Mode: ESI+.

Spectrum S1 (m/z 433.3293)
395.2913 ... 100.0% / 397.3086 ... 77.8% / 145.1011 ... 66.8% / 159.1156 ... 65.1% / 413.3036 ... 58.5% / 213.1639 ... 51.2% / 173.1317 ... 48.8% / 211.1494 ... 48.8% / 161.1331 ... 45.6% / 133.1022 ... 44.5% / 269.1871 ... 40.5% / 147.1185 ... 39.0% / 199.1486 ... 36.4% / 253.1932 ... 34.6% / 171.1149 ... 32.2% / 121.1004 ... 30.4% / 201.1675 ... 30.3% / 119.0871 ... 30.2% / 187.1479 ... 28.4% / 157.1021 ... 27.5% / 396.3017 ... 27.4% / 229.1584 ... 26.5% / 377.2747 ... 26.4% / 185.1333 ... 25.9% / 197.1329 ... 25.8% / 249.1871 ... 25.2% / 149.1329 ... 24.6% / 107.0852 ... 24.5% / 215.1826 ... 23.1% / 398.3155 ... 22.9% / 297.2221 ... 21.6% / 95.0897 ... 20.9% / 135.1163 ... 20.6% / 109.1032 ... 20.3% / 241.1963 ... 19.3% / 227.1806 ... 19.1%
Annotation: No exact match. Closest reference: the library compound, CC(CCCC(C)C1CCC2C3C(O)CC4CC(O)C(O)CC4(C)C3CC(O)C12C)C(=O)O ([M+H-H2O]+ 449.3262), shifted by -15.9949 (-O). Ion formula C27H45O4+. The link is tentative. RT 307 s.
Peak formulas, by exact mass: 107.0852 C8H11+; 121.1004 C9H13+; 133.1022 C10H13+; 145.1011 C11H13+; 157.1021 C12H13+; 159.1156 C12H15+; 161.1331 C12H17+; 171.1149 C13H15+; 173.1317 C13H17+; 185.1333 C14H17+; 187.1479 C14H19+; 197.1329 C15H17+; 199.1486 C15H19+; 211.1494 C16H19+; 213.1639 C16H21+; 227.1806 C17H23+; 229.1584 C16H21O+; 397.3086 C27H41O2+ (2 H2O lost)

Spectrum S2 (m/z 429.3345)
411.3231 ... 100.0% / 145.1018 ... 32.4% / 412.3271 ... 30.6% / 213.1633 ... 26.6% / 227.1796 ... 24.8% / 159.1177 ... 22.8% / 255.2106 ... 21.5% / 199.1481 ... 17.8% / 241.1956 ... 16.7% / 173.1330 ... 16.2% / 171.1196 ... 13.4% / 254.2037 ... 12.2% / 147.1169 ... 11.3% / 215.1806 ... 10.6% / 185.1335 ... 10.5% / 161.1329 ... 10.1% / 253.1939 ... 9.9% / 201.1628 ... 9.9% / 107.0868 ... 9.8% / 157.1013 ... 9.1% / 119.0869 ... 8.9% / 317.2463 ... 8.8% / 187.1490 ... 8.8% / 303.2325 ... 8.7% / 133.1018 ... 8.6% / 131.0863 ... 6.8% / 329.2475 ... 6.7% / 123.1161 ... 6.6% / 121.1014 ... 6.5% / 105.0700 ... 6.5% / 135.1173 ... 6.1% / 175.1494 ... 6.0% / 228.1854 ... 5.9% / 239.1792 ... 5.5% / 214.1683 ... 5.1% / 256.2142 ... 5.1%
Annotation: Ion formula C28H45O3+; adduct and structure open. Class: Steroids and steroid derivatives. RT 386 s.
Peak formulas, by exact mass: 105.0700 C8H9+; 107.0868 C8H11+; 119.0869 C9H11+; 121.1014 C9H13+; 123.1161 C9H15+; 131.0863 C10H11+; 133.1018 C10H13+; 135.1173 C10H15+; 145.1018 C11H13+; 147.1169 C11H15+; 157.1013 C12H13+; 159.1177 C12H15+; 161.1329 C12H17+; 173.1330 C13H17+; 175.1494 C13H19+; 185.1335 C14H17+; 187.1490 C14H19+; 199.1481 C15H19+; 201.1628 C15H21+; 213.1633 C16H21+; 215.1806 C16H23+; 227.1796 C17H23+; 239.1792 C18H23+; 241.1956 C18H25+; 253.1939 C19H25+; 255.2106 C19H27+; 303.2325 C20H31O2+; 317.2463 C21H33O2+; 329.2475 C22H33O2+; 411.3231 C28H43O2+ (H2O lost)

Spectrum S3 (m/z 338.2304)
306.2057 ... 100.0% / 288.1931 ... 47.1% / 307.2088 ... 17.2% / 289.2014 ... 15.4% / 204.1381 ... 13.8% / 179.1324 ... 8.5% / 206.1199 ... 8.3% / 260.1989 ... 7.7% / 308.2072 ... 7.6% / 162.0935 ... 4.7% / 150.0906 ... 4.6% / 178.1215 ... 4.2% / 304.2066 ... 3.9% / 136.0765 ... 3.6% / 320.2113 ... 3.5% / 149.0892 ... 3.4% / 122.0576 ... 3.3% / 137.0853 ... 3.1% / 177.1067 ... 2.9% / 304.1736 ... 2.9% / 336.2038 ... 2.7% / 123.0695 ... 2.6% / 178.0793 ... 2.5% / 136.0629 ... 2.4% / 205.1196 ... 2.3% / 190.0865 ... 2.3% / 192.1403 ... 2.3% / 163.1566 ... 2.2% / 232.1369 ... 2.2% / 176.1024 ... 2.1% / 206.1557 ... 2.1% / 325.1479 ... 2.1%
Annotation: Ion C19H32NO4+, likely [M+H]+ of C19H31NO4; structure open. RT 243 s.
Candidates for C19H31NO4 [M+H]+, with the chance of each: CCCCCC(O)C=Cc1ocnc1CCCCCCC(=O)OC 0.24; something else 0.76
Peak formulas, by exact mass: 150.0906 C9H12NO+; 178.1215 C11H16NO+; 204.1381 C13H18NO+; 260.1989 C17H26NO+ (C2H6O3 lost); 288.1931 C18H26NO2+ (CH6O2 lost); 306.2057 C18H28NO3+ (CH4O lost)

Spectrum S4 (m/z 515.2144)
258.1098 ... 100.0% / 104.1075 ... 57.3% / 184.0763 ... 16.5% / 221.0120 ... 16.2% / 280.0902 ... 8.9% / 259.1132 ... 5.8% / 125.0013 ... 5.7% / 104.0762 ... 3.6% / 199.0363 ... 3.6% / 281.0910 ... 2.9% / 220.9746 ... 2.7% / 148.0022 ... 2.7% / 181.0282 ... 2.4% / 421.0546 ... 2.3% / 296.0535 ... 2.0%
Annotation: Ion formula C16H41N2O12P2+; adduct and structure open. Class: Glycerophospholipids. RT 19 s.
Peak formulas, by exact mass: 104.1075 C5H14NO+

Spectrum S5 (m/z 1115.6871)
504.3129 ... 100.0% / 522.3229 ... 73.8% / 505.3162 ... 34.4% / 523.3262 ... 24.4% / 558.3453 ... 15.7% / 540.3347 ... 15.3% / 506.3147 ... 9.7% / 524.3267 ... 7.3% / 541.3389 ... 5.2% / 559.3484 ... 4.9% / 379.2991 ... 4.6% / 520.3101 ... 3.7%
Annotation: Ion formula C58H103N2O14S2+; adduct and structure open. Class: Steroids and steroid derivatives. RT 260 s.
Candidates for C29H51NO7S [2M+H]+, with the chance of each: CC(CCCC(C)C1CCC2C3C(O)CC4CC(O)CCC4(C)C3CC(O)C12C)C(=O)NCCS(=O)(=O)O 0.30; CC(CCCC(C)C1CCC2C3C(O)CC4CC(O)CC(O)C4(C)C3CCC12C)C(=O)NCCS(=O)(=O)O 0.04; something else 0.66

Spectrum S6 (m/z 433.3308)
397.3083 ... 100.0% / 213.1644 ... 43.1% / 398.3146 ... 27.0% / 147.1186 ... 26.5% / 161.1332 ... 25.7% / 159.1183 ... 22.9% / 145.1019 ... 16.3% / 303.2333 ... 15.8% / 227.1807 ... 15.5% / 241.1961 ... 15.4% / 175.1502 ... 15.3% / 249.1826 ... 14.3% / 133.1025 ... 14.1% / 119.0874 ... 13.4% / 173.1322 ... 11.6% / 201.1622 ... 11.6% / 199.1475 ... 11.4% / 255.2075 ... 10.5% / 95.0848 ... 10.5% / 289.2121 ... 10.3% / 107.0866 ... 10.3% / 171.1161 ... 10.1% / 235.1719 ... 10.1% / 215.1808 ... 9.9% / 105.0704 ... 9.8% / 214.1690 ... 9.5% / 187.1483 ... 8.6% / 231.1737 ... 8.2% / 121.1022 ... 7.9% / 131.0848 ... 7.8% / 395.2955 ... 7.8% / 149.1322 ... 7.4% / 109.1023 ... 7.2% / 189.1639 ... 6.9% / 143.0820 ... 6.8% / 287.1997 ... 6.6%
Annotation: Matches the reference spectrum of trihydroxycholestanoic acid. Formula C27H46O5, ion [M+H-H2O]+, structure CC(CCCC(C)C1CCC2C3C(O)CC4CC(O)CCC4(C)C3CC(O)C12C)C(=O)O. Class: Lipids and lipid-like molecules / Steroids and steroid derivatives. RT 348 s.
Peak formulas, by exact mass: 95.0848 C7H11+; 105.0704 C8H9+; 107.0866 C8H11+; 109.1023 C8H13+; 121.1022 C9H13+; 131.0848 C10H11+; 133.1025 C10H13+; 145.1019 C11H13+; 149.1322 C11H17+; 161.1332 C12H17+; 171.1161 C13H15+; 173.1322 C13H17+; 187.1483 C14H19+; 189.1639 C14H21+; 199.1475 C15H19+; 201.1622 C15H21+; 213.1644 C16H21+; 215.1808 C16H23+; 227.1807 C17H23+; 241.1961 C18H25+; 249.1826 C16H25O2+; 287.1997 C19H27O2+; 303.2333 C20H31O2+; 397.3083 C27H41O2+ (2 H2O lost)

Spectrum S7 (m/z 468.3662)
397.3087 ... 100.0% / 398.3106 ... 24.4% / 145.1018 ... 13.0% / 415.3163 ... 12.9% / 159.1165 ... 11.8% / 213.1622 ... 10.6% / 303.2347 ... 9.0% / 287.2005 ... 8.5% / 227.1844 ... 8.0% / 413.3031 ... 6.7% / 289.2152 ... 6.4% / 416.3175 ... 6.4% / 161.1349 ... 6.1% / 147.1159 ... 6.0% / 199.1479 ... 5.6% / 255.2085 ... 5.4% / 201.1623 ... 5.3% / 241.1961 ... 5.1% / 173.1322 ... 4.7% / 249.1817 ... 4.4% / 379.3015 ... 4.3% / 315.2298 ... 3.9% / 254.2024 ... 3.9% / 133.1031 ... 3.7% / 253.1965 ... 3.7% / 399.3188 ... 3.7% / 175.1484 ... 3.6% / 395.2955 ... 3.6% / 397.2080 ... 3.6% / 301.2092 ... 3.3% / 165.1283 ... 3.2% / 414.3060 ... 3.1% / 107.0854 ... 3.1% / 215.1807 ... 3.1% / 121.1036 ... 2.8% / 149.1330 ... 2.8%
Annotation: Tentative: trihydroxycholestanoic acid (C27H46O5, [M+NH4]+), CC(CCCC(C)C1CCC2C3C(O)CC4CC(O)CCC4(C)C3CC(O)C12C)C(=O)O, or a close isomer. Compound class: Steroids and steroid derivatives. RT 351 s.
Peak formulas, by exact mass: 107.0854 C8H11+; 145.1018 C11H13+; 147.1159 C11H15+; 159.1165 C12H15+; 173.1322 C13H17+; 199.1479 C15H19+; 201.1623 C15H21+; 213.1622 C16H21+; 215.1807 C16H23+; 241.1961 C18H25+; 253.1965 C19H25+; 255.2085 C19H27+; 379.3015 C27H39O+ (H11NO4 lost); 397.3087 C27H41O2+ (H9NO3 lost); 415.3163 C27H43O3+ (2 H2O + NH3 lost)

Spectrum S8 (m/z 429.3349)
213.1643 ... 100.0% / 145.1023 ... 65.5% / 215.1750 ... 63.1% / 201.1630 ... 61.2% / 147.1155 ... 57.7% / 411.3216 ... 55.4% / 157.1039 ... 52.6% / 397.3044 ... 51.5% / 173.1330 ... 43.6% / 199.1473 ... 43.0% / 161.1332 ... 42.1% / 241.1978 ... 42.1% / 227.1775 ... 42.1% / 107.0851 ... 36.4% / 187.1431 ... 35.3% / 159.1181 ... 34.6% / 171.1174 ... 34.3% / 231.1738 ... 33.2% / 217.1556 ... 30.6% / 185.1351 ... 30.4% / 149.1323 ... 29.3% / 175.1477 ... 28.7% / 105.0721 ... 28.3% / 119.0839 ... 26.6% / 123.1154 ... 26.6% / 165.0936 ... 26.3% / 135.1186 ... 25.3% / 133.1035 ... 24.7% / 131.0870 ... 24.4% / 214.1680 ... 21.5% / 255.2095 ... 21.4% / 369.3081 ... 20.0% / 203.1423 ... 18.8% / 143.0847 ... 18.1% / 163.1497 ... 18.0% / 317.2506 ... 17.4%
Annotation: Ion formula C28H45O3+; adduct and structure open. RT 446 s.
Peak formulas, by exact mass: 107.0851 C8H11+; 119.0839 C9H11+; 123.1154 C9H15+; 143.0847 C11H11+; 145.1023 C11H13+; 147.1155 C11H15+; 149.1323 C11H17+; 159.1181 C12H15+; 161.1332 C12H17+; 171.1174 C13H15+; 173.1330 C13H17+; 175.1477 C13H19+; 199.1473 C15H19+; 201.1630 C15H21+; 203.1423 C14H19O+; 213.1643 C16H21+; 227.1775 C17H23+; 231.1738 C16H23O+; 255.2095 C19H27+; 411.3216 C28H43O2+ (H2O lost)

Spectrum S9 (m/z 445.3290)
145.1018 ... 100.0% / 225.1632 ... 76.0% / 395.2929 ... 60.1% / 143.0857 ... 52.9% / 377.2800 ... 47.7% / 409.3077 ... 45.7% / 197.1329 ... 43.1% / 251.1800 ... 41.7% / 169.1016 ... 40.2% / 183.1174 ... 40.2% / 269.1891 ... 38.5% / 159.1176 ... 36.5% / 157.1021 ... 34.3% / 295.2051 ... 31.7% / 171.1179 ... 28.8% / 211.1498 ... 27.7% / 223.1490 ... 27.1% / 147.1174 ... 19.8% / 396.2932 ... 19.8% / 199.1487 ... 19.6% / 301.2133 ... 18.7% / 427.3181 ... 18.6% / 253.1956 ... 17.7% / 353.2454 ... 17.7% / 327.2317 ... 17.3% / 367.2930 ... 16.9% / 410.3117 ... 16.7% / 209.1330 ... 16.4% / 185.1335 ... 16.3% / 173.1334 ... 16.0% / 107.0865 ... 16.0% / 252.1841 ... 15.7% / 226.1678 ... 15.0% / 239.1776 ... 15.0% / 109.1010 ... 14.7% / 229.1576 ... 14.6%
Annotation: Ion formula C28H45O4+; adduct and structure open. Class: Steroids and steroid derivatives. RT 368 s.
Peak formulas, by exact mass: 107.0865 C8H11+; 109.1010 C8H13+; 143.0857 C11H11+; 145.1018 C11H13+; 147.1174 C11H15+; 157.1021 C12H13+; 159.1176 C12H15+; 169.1016 C13H13+; 171.1179 C13H15+; 173.1334 C13H17+; 183.1174 C14H15+; 185.1335 C14H17+; 197.1329 C15H17+; 199.1487 C15H19+; 209.1330 C16H17+; 211.1498 C16H19+; 223.1490 C17H19+; 225.1632 C17H21+; 229.1576 C16H21O+; 239.1776 C18H23+; 253.1956 C19H25+; 269.1891 C19H25O+; 301.2133 C20H29O2+; 327.2317 C22H31O2+; 377.2800 C27H37O+ (CH8O3 lost); 395.2929 C27H39O2+ (CH6O2 lost); 409.3077 C28H41O2+ (2 H2O lost); 427.3181 C28H43O3+ (H2O lost)

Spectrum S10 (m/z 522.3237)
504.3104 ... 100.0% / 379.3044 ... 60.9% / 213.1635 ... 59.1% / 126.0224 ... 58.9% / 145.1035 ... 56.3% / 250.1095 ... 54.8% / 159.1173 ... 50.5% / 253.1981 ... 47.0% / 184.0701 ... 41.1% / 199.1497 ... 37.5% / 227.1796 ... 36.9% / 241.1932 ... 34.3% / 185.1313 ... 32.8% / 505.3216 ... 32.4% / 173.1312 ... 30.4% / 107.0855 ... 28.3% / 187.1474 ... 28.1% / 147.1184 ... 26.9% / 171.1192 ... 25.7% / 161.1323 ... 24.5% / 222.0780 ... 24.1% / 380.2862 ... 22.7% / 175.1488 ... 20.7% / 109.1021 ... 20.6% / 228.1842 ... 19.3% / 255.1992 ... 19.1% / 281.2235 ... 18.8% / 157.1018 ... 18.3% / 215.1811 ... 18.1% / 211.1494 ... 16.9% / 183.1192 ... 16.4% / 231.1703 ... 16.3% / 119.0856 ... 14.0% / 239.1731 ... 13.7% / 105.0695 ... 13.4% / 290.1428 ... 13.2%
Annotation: The ion is best explained as C29H48NO5S+. Co-elutes with S5, which gives this ion as a fragment: possibly formed in the source. RT 262 s.
Peak formulas, by exact mass: 105.0695 C8H9+; 107.0855 C8H11+; 109.1021 C8H13+; 119.0856 C9H11+; 126.0224 C2H8NO3S+; 145.1035 C8H17S+; 147.1184 C8H19S+; 157.1018 C12H13+; 159.1173 C12H15+; 161.1323 C12H17+; 171.1192 C10H19S+; 173.1312 C13H17+; 175.1488 C13H19+; 183.1192 C11H19S+; 185.1313 C14H17+; 187.1474 C14H19+; 213.1635 C16H21+; 222.0780 C8H16NO4S+; 227.1796 C17H23+; 241.1932 C18H25+; 250.1095 C10H20NO4S+; 253.1981 C16H29S+; 281.2235 C21H29+; 290.1428 C13H24NO4S+; 379.3044 C24H43OS+; 504.3104 C29H46NO4S+ (H2O lost)

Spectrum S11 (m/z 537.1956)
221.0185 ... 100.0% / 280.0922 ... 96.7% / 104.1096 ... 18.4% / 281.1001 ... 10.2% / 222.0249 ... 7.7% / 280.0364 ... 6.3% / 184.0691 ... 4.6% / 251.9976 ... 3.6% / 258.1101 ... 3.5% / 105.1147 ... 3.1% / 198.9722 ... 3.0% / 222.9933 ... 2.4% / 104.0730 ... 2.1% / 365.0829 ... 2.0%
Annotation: Ion formula C16H40N2NaO12P2+; adduct and structure open. Class: Glycerophospholipids. RT 18 s.

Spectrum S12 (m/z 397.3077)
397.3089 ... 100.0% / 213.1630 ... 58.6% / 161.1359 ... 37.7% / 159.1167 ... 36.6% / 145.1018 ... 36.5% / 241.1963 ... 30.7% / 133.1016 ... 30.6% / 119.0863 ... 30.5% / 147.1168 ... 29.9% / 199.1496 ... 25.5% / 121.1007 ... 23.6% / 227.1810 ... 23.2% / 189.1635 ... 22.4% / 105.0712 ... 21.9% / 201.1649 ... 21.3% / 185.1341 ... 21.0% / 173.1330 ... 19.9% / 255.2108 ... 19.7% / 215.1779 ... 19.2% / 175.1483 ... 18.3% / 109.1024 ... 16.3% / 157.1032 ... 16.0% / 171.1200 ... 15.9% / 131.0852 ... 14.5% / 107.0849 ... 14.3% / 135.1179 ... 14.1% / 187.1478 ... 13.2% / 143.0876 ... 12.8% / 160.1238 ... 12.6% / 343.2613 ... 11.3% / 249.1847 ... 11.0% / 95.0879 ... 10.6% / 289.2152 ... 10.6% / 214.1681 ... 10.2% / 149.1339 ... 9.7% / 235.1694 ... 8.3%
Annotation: Ion formula C27H41O2+; adduct and structure open. Class: Steroids and steroid derivatives. RT 306 s.
Peak formulas, by exact mass: 105.0712 C8H9+; 107.0849 C8H11+; 109.1024 C8H13+; 119.0863 C9H11+; 121.1007 C9H13+; 131.0852 C10H11+; 133.1016 C10H13+; 135.1179 C10H15+; 145.1018 C11H13+; 147.1168 C11H15+; 159.1167 C12H15+; 173.1330 C13H17+; 175.1483 C13H19+; 187.1478 C14H19+; 189.1635 C14H21+; 199.1496 C15H19+; 201.1649 C15H21+; 213.1630 C16H21+; 215.1779 C16H23+; 227.1810 C17H23+; 235.1694 C15H23O2+; 241.1963 C18H25+; 249.1847 C16H25O2+; 255.2108 C19H27+; 289.2152 C19H29O2+; 343.2613 C23H35O2+ (C4H6 lost); 397.3089 C27H41O2+ (precursor)

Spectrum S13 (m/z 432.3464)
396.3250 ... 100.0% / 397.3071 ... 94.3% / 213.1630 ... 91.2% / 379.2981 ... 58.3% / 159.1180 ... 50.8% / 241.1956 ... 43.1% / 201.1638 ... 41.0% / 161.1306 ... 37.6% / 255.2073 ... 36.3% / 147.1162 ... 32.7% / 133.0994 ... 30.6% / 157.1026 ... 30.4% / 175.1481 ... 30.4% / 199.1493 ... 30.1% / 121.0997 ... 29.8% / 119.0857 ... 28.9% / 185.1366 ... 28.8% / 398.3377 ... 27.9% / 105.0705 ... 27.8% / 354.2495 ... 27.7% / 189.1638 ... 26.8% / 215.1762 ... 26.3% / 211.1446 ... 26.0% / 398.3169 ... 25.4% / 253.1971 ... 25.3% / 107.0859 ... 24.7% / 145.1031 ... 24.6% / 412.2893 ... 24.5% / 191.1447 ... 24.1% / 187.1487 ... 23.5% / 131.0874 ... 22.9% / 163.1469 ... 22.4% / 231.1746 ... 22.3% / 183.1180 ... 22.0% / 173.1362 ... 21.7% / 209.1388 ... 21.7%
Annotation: Ion formula C27H46NO3+; adduct and structure open. Class: Steroids and steroid derivatives. RT 359 s.
Peak formulas, by exact mass: 105.0705 C8H9+; 107.0859 C8H11+; 119.0857 C9H11+; 121.0997 C9H13+; 133.0994 C10H13+; 147.1162 C11H15+; 159.1180 C12H15+; 161.1306 C12H17+; 163.1469 C12H19+; 175.1481 C13H19+; 183.1180 C14H15+; 187.1487 C14H19+; 189.1638 C14H21+; 199.1493 C15H19+; 201.1638 C15H21+; 213.1630 C16H21+; 231.1746 C16H23O+; 241.1956 C18H25+; 379.2981 C27H39O+ (2 H2O + NH3 lost); 396.3250 C27H42NO+ (2 H2O lost); 397.3071 C27H41O2+ (H2O + NH3 lost)

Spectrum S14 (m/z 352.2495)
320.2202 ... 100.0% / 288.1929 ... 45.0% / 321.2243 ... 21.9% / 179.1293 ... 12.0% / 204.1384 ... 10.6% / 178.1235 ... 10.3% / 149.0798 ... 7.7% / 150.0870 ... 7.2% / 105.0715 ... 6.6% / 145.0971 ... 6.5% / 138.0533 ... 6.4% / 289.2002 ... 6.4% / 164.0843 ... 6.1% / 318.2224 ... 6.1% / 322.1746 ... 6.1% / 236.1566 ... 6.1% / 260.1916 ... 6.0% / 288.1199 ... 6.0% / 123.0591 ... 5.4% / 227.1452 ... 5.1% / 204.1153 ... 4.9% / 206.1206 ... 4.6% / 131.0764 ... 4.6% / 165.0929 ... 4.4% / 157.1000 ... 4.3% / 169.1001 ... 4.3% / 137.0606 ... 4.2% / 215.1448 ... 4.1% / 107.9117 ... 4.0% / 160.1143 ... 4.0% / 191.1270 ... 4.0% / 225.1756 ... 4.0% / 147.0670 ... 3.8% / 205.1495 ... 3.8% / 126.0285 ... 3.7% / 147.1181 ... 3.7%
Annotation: Ion C20H34NO4+, likely [M+H]+ of C20H33NO4; structure open. RT 278 s.
Candidates for C20H33NO4 [M+H]+, with the chance of each: CCCCCCCCCC1C(C(=O)OC)=C(C)NC(C)=C1C(=O)OC (in silico) 0.05; C=C1CCCC2(C)CC3OC(=O)C(CN(C)CC(OC)OC)C3CC12 0.04; CCCCCC(=O)C=CC1CCC(=O)N1CCCCCCC(=O)OC 0.03; something else 0.88
Peak formulas, by exact mass: 137.0606 C8H9O2+; 138.0533 C7H8NO2+; 149.0798 C6H13O4+; 157.1000 C12H13+; 169.1001 C13H13+; 178.1235 C11H16NO+; 179.1293 C8H19O4+; 204.1384 C13H18NO+; 288.1929 C18H26NO2+ (C2H8O2 lost); 320.2202 C19H30NO3+ (CH4O lost)

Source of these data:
Source given for the study: animalia
Instrument: maXis
Preparation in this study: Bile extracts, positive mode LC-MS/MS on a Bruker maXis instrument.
Material: bile
Method: positive mode LC-MS/MS, maXis
Dataset: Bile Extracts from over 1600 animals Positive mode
Tags: Bile Acids, Animals, Bile Salts
